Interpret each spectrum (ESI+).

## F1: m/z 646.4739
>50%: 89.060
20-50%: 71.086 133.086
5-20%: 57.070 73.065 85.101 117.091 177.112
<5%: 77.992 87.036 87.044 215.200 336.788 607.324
Likely formula C31H64O12 ([M+NH4]+, ion C31H68NO12+). Estimated probability 0.98. Eluted at 5.9 min.
Fragment ions: 57.070 C4H9+; 71.086 C5H11+; 73.065 C4H9O+; 85.101 C6H13+; 87.044 C4H7O2+; 89.060 C4H9O2+; 117.091 C6H13O2+; 133.086 C6H13O3+; 177.112 C8H17O4+
Ranked candidates for C31H64O12 [M+NH4]+: CCCCCCCCCOCCOCCOCCOCCOCCOCCOCCOCCOCCOCCOCCO: 0.45; not listed: 0.55

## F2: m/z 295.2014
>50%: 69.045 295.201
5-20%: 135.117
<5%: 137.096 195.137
Best ion formula, uncertain: C16H27N2O3+. Estimated probability 0.59. Eluted at 3.4 min.
Fragment ions: 69.045 C3H5N2+; 135.117 C10H15+; 295.201 precursor

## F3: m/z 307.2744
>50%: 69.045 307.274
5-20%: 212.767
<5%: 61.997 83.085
Likely formula C19H34N2O ([M+H]+, ion C19H35N2O+). Estimated probability 0.91. Eluted at 5.9 min.
Fragment ions: 69.045 C3H5N2+; 83.085 C6H11+; 307.274 precursor
Ranked candidates for C19H34N2O [M+H]+: 16-imidazol-1-ylhexadecanal, O=CCCCCCCCCCCCCCCCn1ccnc1: 0.33; not listed: 0.67

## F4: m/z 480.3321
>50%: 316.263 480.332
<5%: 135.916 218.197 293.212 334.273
Composition C27H46NO6+; not identified further. Estimated probability 0.90. Eluted at 4.7 min.
Fragment ions: 293.212 C18H29O3+; 316.263 C21H34NO+; 480.332 precursor

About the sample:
Organism: Homo sapiens
Mass spectrometer: Q Exactive
Study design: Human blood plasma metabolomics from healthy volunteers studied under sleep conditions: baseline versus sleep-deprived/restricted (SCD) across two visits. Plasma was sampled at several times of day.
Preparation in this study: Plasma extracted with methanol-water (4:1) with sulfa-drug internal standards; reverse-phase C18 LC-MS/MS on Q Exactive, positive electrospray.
Method: C18 positive mode Q Exactive
Extract: methanol-water (4:1)
Sampling clock time: 5:20
Material: blood plasma
Time: Visit2
Clinical group: sleep deprivation
Project: ONR Primary - Human-Plasma
Accession: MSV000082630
